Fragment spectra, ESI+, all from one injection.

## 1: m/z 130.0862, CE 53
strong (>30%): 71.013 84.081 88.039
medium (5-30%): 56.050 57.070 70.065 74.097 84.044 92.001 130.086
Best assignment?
Likely formula C6H11NO2 ([M+H]+, ion C6H12NO2+). Eluted at 20.9 min.
Possible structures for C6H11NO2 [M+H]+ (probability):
- 0.33 Pipecolic acid, O=C(O)C1CCCCN1
- 0.04 2-iminohexanoic acid, CCCCC(=N)C(=O)O
- 0.63 something else
Peak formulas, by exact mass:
- 56.050 C3H6N+ (loss of C3H6O2)
- 57.070 C4H9+ (loss of C2H3NO2)
- 70.065 C4H8N+ (loss of C2H4O2)
- 71.013 C3H3O2+ (loss of C3H9N)
- 74.097 C4H12N+ (loss of C2O2)
- 84.044 C4H6NO+ (loss of C2H6O)
- 84.081 C5H10N+ (loss of CH2O2)
- 88.039 C3H6NO2+ (loss of C3H6)
- 130.086 C6H12NO2+ (precursor)

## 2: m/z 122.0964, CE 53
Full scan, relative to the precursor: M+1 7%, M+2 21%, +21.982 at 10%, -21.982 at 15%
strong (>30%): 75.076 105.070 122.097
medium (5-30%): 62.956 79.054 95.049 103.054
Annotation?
The ion is C8H12N+. Eluted at 21.2 min.
Peak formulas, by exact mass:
- 79.054 C6H7+ (loss of C2H5N)
- 105.070 C8H9+ (loss of NH3)
- 122.097 C8H12N+ (precursor)

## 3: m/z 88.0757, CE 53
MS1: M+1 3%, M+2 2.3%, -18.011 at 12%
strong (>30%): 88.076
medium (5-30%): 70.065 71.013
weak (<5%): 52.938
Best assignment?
Likely formula C4H9NO ([M+H]+, ion C4H10NO+). Eluted at 20.9 min.
Possible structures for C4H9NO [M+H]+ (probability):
- 0.15 2-(1-Aziridinyl)ethanol, OCCN1CC1
- 0.06 pyrrolidin-3-ol, OC1CCNC1
- 0.06 Morpholine, C1COCCN1
- 0.04 3-aminobutan-2-one, CC(=O)C(C)N
- 0.69 something else
Peak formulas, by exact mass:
- 70.065 C4H8N+ (loss of H2O)
- 88.076 C4H10NO+ (precursor)

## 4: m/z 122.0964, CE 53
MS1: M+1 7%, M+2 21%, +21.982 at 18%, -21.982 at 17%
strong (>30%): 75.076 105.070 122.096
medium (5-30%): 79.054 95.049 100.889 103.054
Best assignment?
The ion is C8H12N+. Eluted at 20.8 min.
Peak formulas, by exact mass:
- 79.054 C6H7+ (loss of C2H5N)
- 105.070 C8H9+ (loss of NH3)
- 122.096 C8H12N+ (precursor)

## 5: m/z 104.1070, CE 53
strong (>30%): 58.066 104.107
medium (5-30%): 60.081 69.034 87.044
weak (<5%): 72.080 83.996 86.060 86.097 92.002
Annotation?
The ion is C5H14NO+. Eluted at 21.2 min.
Peak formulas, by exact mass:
- 58.066 C3H8N+ (loss of C2H6O)
- 60.081 C3H10N+ (loss of C2H4O)
- 104.107 C5H14NO+ (precursor)

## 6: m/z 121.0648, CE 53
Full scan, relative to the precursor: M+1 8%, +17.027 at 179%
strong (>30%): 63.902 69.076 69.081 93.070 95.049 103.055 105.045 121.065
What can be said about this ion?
The ion is C8H9O+. Eluted at 21.0 min.
Peak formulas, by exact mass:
- 93.070 C7H9+ (loss of CO)
- 95.049 C6H7O+ (loss of C2H2)
- 103.055 C8H7+ (loss of H2O)
- 121.065 C8H9O+ (precursor)

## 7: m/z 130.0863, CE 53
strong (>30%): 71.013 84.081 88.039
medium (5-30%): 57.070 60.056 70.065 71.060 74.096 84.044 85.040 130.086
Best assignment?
Likely formula C6H11NO2 ([M+H]+, ion C6H12NO2+). Eluted at 21.3 min.
Possible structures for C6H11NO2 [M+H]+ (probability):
- 0.09 CC(C)NC(=O)C=CO (in silico)
- 0.03 3-propoxyprop-2-enamide, CCCOC=CC(N)=O
- 0.03 3-hydroxy-N-propylprop-2-enamide, CCCNC(=O)C=CO
- 0.85 something else
Peak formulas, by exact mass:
- 57.070 C4H9+ (loss of C2H3NO2)
- 70.065 C4H8N+ (loss of C2H4O2)
- 71.013 C3H3O2+ (loss of C3H9N)
- 74.096 C4H12N+ (loss of C2O2)
- 84.044 C4H6NO+ (loss of C2H6O)
- 84.081 C5H10N+ (loss of CH2O2)
- 88.039 C3H6NO2+ (loss of C3H6)
- 130.086 C6H12NO2+ (precursor)

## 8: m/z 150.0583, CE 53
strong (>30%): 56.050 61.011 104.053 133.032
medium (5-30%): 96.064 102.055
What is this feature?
Methionine, C5H11NO2S, [M+H]+, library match (level 2). SMILES CSCCC(N)C(=O)O. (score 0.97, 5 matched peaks). Eluted at 21.0 min.
Peak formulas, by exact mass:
- 56.050 C3H6N+ (loss of C2H6O2S)
- 61.011 C2H5S+ (loss of C3H7NO2)
- 102.055 C4H8NO2+ (loss of CH4S)
- 104.053 C4H10NS+ (loss of CH2O2)
- 133.032 C5H9O2S+ (loss of NH3)

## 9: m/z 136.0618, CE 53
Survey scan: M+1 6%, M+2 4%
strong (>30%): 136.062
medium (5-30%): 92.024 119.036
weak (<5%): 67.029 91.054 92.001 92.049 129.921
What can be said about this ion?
The ion is C5H6N5+. Eluted at 20.9 min.
Peak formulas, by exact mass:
- 67.029 C3H3N2+ (loss of C2H3N3)
- 92.024 C4H2N3+ (loss of CH4N2)
- 119.036 C5H3N4+ (loss of NH3)
- 136.062 C5H6N5+ (precursor)

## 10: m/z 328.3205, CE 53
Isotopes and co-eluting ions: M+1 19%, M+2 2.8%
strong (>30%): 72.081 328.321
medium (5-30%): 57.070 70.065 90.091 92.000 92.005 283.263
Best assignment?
Likely formula C20H41NO2 ([M+H]+, ion C20H42NO2+). Class: Fatty Acyls. Eluted at 21.0 min.
Possible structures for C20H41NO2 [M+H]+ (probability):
- 0.16 2-(dimethylamino)ethyl hexadecanoate, CCCCCCCCCCCCCCCC(=O)OCCN(C)C
- 0.09 1-(dimethylamino)ethyl hexadecanoate, CCCCCCCCCCCCCCCC(=O)OC(C)N(C)C
- 0.75 something else
Peak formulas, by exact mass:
- 57.070 C4H9+
- 70.065 C4H8N+
- 72.081 C4H10N+
- 90.091 C4H12NO+
- 283.263 C18H35O2+ (loss of C2H7N)
- 328.321 C20H42NO2+ (precursor)

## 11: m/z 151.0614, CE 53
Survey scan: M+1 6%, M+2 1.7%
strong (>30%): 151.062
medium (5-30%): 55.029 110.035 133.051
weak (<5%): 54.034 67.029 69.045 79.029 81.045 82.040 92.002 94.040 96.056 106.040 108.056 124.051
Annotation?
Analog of Hypoxanthine (O=c1[nH]cnc2[nH]cnc12); mass difference +14.0157, +CH2. (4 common, 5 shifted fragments) Ion C6H7N4O+, neutral C6H6N4O. Treat the relationship as a lead only. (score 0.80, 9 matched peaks). Eluted at 21.0 min.
Peak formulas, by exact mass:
- 54.034 C3H4N+ (loss of C3H3N3O)
- 55.029 C2H3N2+ (loss of C4H4N2O)
- 67.029 C3H3N2+ (loss of C3H4N2O)
- 69.045 C3H5N2+ (loss of C3H2N2O)
- 79.029 C4H3N2+ (loss of C2H4N2O)
- 81.045 C4H5N2+ (loss of C2H2N2O)
- 82.040 C3H4N3+ (loss of C3H3NO)
- 94.040 C4H4N3+ (loss of C2H3NO)
- 96.056 C4H6N3+ (loss of C2HNO)
- 106.040 C5H4N3+ (loss of CH3NO)
- 108.056 C5H6N3+ (loss of HNCO)
- 110.035 C4H4N3O+ (loss of C2H3N)
- 124.051 C5H6N3O+ (loss of HCN)
- 133.051 C6H5N4+ (loss of H2O)
- 151.062 C6H7N4O+ (precursor)

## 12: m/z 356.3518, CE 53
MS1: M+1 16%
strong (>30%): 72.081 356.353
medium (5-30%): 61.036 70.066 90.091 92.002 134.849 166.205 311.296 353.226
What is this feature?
Likely formula C22H45NO2 ([M+H]+, ion C22H46NO2+). Class: Fatty Acyls. Eluted at 21.0 min.
Possible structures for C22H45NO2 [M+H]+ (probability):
- 0.28 2-(dimethylamino)ethyl octadecanoate, CCCCCCCCCCCCCCCCCC(=O)OCCN(C)C
- 0.04 1-(dimethylamino)ethyl octadecanoate, CCCCCCCCCCCCCCCCCC(=O)OC(C)N(C)C
- 0.68 something else
Peak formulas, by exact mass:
- 70.066 C4H8N+
- 72.081 C4H10N+
- 90.091 C4H12NO+
- 356.353 C22H46NO2+ (precursor)

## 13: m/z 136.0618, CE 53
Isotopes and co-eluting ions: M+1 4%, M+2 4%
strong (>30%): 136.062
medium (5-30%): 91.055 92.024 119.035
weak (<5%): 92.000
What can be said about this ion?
The ion is C5H6N5+. Eluted at 21.3 min.
Peak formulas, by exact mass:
- 92.024 C4H2N3+ (loss of CH4N2)
- 119.035 C5H3N4+ (loss of NH3)
- 136.062 C5H6N5+ (precursor)

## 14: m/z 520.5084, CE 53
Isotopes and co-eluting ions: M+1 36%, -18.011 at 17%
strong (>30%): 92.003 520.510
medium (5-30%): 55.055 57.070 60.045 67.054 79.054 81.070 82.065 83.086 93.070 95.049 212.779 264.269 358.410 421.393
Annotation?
[M+H-H2O]+ of Cer 18:1;O2/16:0, C34H67NO3 (rule-based lipid annotation). Eluted at 20.9 min.
Peak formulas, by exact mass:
- 55.055 C4H7+
- 57.070 C4H9+
- 60.045 C2H6NO+
- 67.054 C5H7+
- 79.054 C6H7+
- 81.070 C6H9+
- 82.065 C5H8N+
- 83.086 C6H11+
- 93.070 C7H9+
- 95.049 C6H7O+
- 264.269 C18H34N+
- 520.510 C34H66NO2+ (precursor)

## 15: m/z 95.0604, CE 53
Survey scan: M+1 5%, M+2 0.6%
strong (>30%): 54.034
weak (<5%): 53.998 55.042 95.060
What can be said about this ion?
The ion is C5H7N2+. Eluted at 21.1 min.
Peak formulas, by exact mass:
- 54.034 C3H4N+ (loss of C2H3N)
- 95.060 C5H7N2+ (precursor)

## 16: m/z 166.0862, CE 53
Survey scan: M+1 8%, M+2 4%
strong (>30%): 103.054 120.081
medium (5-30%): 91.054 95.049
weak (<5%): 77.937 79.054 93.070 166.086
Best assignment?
C9H11NO2, seen as [M+H]+. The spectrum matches Phenylalanine, c1cccc(CC(N)C(=O)O)c1 (MSI level 2). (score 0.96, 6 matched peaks). Eluted at 21.0 min.
Peak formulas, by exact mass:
- 79.054 C6H7+ (loss of C3H5NO2)
- 91.054 C7H7+ benzyl/tropylium
- 93.070 C7H9+ (loss of C2H3NO2)
- 95.049 C6H7O+ (loss of C3H5NO)
- 103.054 C8H7+ (loss of CH5NO2)
- 120.081 C8H10N+ phenylalanine immonium
- 166.086 C9H12NO2+ (precursor)

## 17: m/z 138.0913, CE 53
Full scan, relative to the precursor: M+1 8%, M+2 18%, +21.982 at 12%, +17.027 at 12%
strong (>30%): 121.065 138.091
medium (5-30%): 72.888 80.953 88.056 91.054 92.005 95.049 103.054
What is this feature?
The ion is C8H12NO+. Eluted at 20.9 min.
Peak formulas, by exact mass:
- 91.054 C7H7+ (loss of CH5NO)
- 95.049 C6H7O+ (loss of C2H5N)
- 103.054 C8H7+ (loss of H2O + NH3)
- 121.065 C8H9O+ (loss of NH3)
- 138.091 C8H12NO+ (precursor)

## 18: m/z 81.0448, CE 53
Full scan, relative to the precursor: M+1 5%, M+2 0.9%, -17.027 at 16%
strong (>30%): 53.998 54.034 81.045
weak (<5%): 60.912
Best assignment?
The ion is C4H5N2+. Possibly formed in the source. Eluted at 21.1 min.
Peak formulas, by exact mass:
- 54.034 C3H4N+ (loss of HCN)
- 81.045 C4H5N2+ (precursor)

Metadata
Sample origin: Mus musculus
Acquired on: Thermo Q Exactive Orbitrap
Preparation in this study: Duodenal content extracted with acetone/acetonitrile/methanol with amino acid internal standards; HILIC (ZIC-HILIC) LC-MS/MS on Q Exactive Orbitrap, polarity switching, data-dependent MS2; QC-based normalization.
Treatment: intracerebroventricular leptin
Material: duodenum intestinal content
Time: 4 h after injection
Dose: 3 µg per mouse
Sample metadata: chromatography: HILIC; Merck SeQuant ZIC-HILIC (150 x 2.1 mm, 5 µm)
Project: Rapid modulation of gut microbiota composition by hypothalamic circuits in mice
